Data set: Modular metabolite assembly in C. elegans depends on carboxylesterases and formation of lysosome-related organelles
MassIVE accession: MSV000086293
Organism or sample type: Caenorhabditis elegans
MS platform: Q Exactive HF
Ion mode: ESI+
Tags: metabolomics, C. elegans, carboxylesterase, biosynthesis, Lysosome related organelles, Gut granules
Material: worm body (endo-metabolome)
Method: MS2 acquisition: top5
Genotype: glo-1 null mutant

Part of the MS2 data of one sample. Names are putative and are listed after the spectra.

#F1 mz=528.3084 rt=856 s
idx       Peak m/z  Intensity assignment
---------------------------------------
1         60.082    3
2         86.097    13        C5H12N+
3         104.107   67        C5H14NO+
4         125.000   4         C2H6O4P+
5         184.073   100       C5H15NO4P+
#F2 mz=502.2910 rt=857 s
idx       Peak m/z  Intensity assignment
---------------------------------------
1         67.055    5         C5H7+
2         69.071    4         C5H9+
3         81.071    7         C6H9+
4         83.086    4         C6H11+
5         86.097    36        C5H12N+
6         93.070    5         C7H9+
7         95.086    8         C7H11+
8         120.967   13
9         121.102   6         C9H13+
10        135.117   4         C10H15+
11        146.982   100       C2H5NaO4P+
12        164.009   8         C2H8NNaO4P+
13        184.073   9
14        297.243   66
15        330.279   8         C20H37NNaO+
16        339.289   13        C19H40NaO3+
17        361.273   7         C21H38NaO3+
18        443.218   17        C20H37NaO7P+ loss of C3H9N
#F3 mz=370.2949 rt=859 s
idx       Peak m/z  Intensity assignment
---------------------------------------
1         60.082    12        C3H10N+
2         85.029    100       C4H5O2+
3         144.102   3
4         191.180   2
5         209.191   3
6         311.222   3
7         370.295   14        C21H40NO4+ (precursor)
#F4 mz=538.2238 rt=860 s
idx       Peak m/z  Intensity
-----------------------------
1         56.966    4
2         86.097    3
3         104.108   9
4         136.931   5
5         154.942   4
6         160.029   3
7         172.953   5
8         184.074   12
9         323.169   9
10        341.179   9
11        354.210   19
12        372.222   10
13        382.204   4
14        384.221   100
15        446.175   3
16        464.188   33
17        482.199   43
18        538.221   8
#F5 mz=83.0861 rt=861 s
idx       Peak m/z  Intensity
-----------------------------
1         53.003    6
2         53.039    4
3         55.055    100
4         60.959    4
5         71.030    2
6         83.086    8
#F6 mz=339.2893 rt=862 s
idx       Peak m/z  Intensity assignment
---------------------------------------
1         55.055    48        C4H7+
2         57.034    37        C3H5O+
3         57.071    38        C4H9+
4         67.055    41        C5H7+
5         69.071    100       C5H9+
6         71.086    25        C5H11+
7         81.070    58        C6H9+
8         83.086    87        C6H11+
9         93.070    16        C7H9+
10        95.086    72        C7H11+
11        97.102    61        C7H13+
12        107.086   18        C8H11+
13        109.102   39        C8H13+
14        111.117   16        C8H15+
15        121.101   32        C9H13+
16        135.117   27        C10H15+
17        149.133   16        C11H17+
18        339.289   47        C21H39O3+ (precursor)
#F7 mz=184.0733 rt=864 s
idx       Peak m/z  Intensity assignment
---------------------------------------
1         60.082    10        C3H10N+
2         60.959    2
3         71.074    2
4         85.951    1
5         86.097    41        C5H12N+ loss of H3PO4
6         98.985    2         H4O4P+ loss of C5H11N
7         125.000   23        C2H6O4P+ loss of C3H9N
8         141.893   2
9         184.073   100       C5H15NO4P+ (precursor)
#F8 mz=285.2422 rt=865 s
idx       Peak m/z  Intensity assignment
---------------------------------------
1         57.034    44        C3H5O+
2         57.071    100       C4H9+
3         67.055    25        C5H7+
4         69.071    23        C5H9+
5         71.086    86        C5H11+
6         81.071    28        C6H9+
7         83.086    14        C6H11+
8         85.102    68        C6H13+
9         89.060    11
10        95.086    50        C7H11+
11        97.102    9         C7H13+
12        103.076   9         C5H11O2+
13        109.101   21        C8H13+
14        111.118   12        C8H15+
15        123.117   12        C9H15+
16        137.133   9         C10H17+
17        229.217   15        C14H29O2+ loss of C3H4O
18        285.244   48        C17H33O3+ (precursor)

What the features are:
F1 (528.3084): Level 3: LPC 19:5 | C27H46NO7P | [M+H]+.
F2 (502.2910): Composition C23H46NNaO7P+; not identified further. Likely class: Glycerophospholipids.
F3 (370.2949): Level 3: CAR 14:1 | C21H39NO4 | [M+H]+.
F4 (538.2238): Unknown.
F5 (83.0861): Not annotated.
F6 (339.2893): Ion C21H39O3+, likely [M+H-H2O]+ of C21H40O4; structure open. Likely class: Glycerolipids.
F7 (184.0733): Composition C5H15NO4P+; not identified further.
F8 (285.2422): Composition C17H33O3+; not identified further. Likely class: Glycerolipids.
